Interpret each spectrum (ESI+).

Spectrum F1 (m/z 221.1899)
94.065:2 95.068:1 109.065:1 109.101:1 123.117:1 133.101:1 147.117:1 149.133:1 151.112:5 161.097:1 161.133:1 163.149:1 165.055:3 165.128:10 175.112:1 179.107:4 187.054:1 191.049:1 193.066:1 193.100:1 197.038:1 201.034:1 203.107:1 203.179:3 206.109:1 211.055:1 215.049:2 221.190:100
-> Ion C15H25O+, likely [M+H]+ of C15H24O; structure open. (p = 0.93). It comes off at 19.4 min.
Peak assignments: 221.190 C15H25O+ (precursor) | 203.179 C15H23+ | 165.128 C11H17O+ | 163.149 C12H19+ | 161.133 C12H17+ | 151.112 C10H15O+ | 149.133 C11H17+ | 147.117 C11H15+ | 133.101 C10H13+ | 123.117 C9H15+ | 109.101 C8H13+ | 109.065 C7H9O+

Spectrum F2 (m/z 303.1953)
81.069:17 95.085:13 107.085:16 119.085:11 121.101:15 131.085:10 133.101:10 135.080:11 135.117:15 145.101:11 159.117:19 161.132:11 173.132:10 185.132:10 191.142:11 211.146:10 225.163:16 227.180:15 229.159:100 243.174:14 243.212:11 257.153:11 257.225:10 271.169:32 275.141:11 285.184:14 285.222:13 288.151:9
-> Composition C19H27O3+; not identified further. (p = 1.00). It comes off at 19.7 min.
Peak assignments: 271.169 C18H23O2+ | 257.153 C17H21O2+ | 243.174 C17H23O+ | 229.159 C16H21O+ | 227.180 C17H23+ | 225.163 C17H21+ | 191.142 C13H19O+ | 185.132 C14H17+ | 173.132 C13H17+ | 161.132 C12H17+ | 159.117 C12H15+ | 145.101 C11H13+ | 135.117 C10H15+ | 135.080 C9H11O+ | 133.101 C10H13+ | 131.085 C10H11+ | 121.101 C9H13+ | 119.085 C9H11+ | 107.085 C8H11+ | 95.085 C7H11+ | 81.069 C6H9+

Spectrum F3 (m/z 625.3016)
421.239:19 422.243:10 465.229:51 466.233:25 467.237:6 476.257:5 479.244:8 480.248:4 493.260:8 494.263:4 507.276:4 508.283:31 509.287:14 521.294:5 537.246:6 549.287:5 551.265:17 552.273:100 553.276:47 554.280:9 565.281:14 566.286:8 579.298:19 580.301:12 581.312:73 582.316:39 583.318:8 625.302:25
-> Ion C36H41N4O6+, likely [M+H]+ of C36H40N4O6; structure open. (p = 0.96). It comes off at 20.1 min.
Structure candidates for C36H40N4O6 [M+H]+, most likely first: 0.22 C=Cc1c(C)c2cc3nc(c(CC(=O)OC)c4nc(cc5[nH]c(cc1[nH]2)c(C)c5CC)C(C)=C4C(=O)O)C(CCC(=O)OC)C3C | 0.78 other
Peak assignments: 625.302 C36H41N4O6+ (precursor) | 581.312 C35H41N4O4+ | 579.298 C35H39N4O4+ | 565.281 C34H37N4O4+ | 552.273 C35H38NO5+ | 551.265 C33H35N4O4+ | 508.283 C34H38NO3+ | 507.276 C32H35N4O2+ | 494.263 C28H36N3O5+ | 493.260 C31H33N4O2+ | 480.248 C27H34N3O5+ | 479.244 C30H31N4O2+ | 476.257 C33H34NO2+ | 465.229 C29H29N4O2+ | 422.243 C25H32N3O3+ | 421.239 C28H29N4+

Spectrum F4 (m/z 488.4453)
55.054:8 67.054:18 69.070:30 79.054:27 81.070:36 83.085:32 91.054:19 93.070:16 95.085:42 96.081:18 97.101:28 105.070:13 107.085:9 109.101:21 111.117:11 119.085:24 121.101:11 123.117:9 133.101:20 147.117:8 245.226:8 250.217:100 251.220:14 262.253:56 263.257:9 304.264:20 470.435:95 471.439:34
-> Composition C32H58NO2+; not identified further. (p = 0.93). It comes off at 21.2 min.
Peak assignments: 470.435 C32H56NO+ | 304.264 C20H34NO+ | 262.253 C18H32N+ | 250.217 C16H28NO+ | 245.226 C18H29+ | 147.117 C11H15+ | 133.101 C10H13+ | 123.117 C9H15+ | 121.101 C9H13+ | 119.085 C9H11+ | 111.117 C8H15+ | 109.101 C8H13+ | 107.085 C8H11+ | 105.070 C8H9+ | 97.101 C7H13+ | 96.081 C6H10N+ | 95.085 C7H11+ | 93.070 C7H9+ | 91.054 C7H7+ | 83.085 C6H11+ | 81.070 C6H9+ | 79.054 C6H7+ | 69.070 C5H9+ | 67.054 C5H7+ | 55.054 C4H7+

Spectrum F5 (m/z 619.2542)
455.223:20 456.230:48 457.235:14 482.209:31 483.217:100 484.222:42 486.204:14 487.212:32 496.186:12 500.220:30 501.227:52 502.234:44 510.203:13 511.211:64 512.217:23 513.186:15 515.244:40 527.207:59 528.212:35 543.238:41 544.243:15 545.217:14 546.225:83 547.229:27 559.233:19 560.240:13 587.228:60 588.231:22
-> Ion C36H35N4O6+, likely [M+H]+ of C36H34N4O6; structure open. (p = 0.96). It comes off at 21.3 min.
Peak assignments: 587.228 C35H31N4O5+ | 560.240 C34H32N4O4+• | 559.233 C34H31N4O4+ | 545.217 C33H29N4O4+ | 543.238 C34H31N4O3+ | 528.212 C30H30N3O6+ | 527.207 C33H27N4O3+ | 515.244 C33H31N4O2+ | 496.186 C29H26N3O5+ | 487.212 C31H27N4O2+ | 455.223 C31H27N4+

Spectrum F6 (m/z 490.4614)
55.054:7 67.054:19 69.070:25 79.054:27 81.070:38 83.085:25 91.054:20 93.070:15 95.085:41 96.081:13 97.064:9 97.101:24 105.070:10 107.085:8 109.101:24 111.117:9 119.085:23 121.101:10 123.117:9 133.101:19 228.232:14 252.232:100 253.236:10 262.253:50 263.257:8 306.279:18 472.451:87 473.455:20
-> Composition C32H60NO2+; not identified further. (p = 0.99). It comes off at 21.5 min.
Peak assignments: 472.451 C32H58NO+ | 306.279 C20H36NO+ | 262.253 C18H32N+ | 252.232 C16H30NO+ | 228.232 C14H30NO+ | 133.101 C10H13+ | 123.117 C9H15+ | 121.101 C9H13+ | 119.085 C9H11+ | 111.117 C8H15+ | 109.101 C8H13+ | 107.085 C8H11+ | 105.070 C8H9+ | 97.101 C7H13+ | 97.064 C6H9O+ | 96.081 C6H10N+ | 95.085 C7H11+ | 93.070 C7H9+ | 91.054 C7H7+ | 83.085 C6H11+ | 81.070 C6H9+ | 79.054 C6H7+ | 69.070 C5H9+ | 67.054 C5H7+ | 55.054 C4H7+

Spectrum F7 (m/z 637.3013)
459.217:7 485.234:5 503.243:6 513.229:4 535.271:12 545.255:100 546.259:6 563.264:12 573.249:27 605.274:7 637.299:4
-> Ion C37H41N4O6+, likely [M+H]+ of C37H40N4O6; structure open. (p = 0.97). It comes off at 21.9 min.
Structure candidates for C37H40N4O6 [M+H]+, most likely first: 0.08 C=Cc1c(C)c2cc3nc(c(CC(=O)OC)c4[nH]c(cc5nc(cc1[nH]2)C(C)=C5CC)c(C)c4C(=O)OC)C(CCC(=O)OC)=C3C (in silico) | 0.03 C=Cc1cc2cc3[nH]c(cc4nc(cc5nc(cc1[nH]2)C(C)=C5CCC(=O)OC)C(CCC(=O)OC)=C4C)c(C)c3CCC(=O)OC | 0.89 other
Peak assignments: 637.299 C37H41N4O6+ (precursor) | 605.274 C36H37N4O5+ | 573.249 C35H33N4O4+ | 563.264 C34H35N4O4+ | 545.255 C34H33N4O3+ | 535.271 C33H35N4O3+ | 485.234 C32H29N4O+

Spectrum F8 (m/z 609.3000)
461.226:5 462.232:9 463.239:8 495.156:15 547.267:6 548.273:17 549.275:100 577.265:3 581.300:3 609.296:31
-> Not annotated. It comes off at 22.0 min.

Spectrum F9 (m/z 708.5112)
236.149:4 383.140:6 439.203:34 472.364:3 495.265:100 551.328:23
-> No annotation. It comes off at 22.9 min.

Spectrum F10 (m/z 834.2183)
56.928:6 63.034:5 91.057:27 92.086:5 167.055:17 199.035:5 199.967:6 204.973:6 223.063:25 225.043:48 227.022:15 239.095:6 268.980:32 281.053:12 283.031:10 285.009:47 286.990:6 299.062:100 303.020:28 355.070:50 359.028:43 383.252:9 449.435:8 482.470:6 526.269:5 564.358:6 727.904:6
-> No confident match or formula. It comes off at 23.5 min.

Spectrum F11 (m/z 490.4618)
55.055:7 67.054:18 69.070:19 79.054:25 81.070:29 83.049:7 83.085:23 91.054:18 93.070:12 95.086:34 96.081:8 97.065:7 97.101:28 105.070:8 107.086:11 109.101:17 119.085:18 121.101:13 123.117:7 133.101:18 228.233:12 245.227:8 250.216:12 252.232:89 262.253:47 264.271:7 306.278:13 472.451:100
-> Composition C32H60NO2+; not identified further. (p = 0.99). It comes off at 24.9 min.
Peak assignments: 472.451 C32H58NO+ | 306.278 C20H36NO+ | 262.253 C18H32N+ | 252.232 C16H30NO+ | 250.216 C16H28NO+ | 245.227 C18H29+ | 228.233 C14H30NO+ | 133.101 C10H13+ | 123.117 C9H15+ | 121.101 C9H13+ | 119.085 C9H11+ | 109.101 C8H13+ | 107.086 C8H11+ | 105.070 C8H9+ | 97.101 C7H13+ | 97.065 C6H9O+ | 96.081 C6H10N+ | 95.086 C7H11+ | 93.070 C7H9+ | 91.054 C7H7+ | 83.085 C6H11+ | 83.049 C5H7O+ | 81.070 C6H9+ | 79.054 C6H7+ | 69.070 C5H9+ | 67.054 C5H7+ | 55.055 C4H7+

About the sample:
Source given for the study: environmental samples
Mass spectrometer: Q Exactive
Preparation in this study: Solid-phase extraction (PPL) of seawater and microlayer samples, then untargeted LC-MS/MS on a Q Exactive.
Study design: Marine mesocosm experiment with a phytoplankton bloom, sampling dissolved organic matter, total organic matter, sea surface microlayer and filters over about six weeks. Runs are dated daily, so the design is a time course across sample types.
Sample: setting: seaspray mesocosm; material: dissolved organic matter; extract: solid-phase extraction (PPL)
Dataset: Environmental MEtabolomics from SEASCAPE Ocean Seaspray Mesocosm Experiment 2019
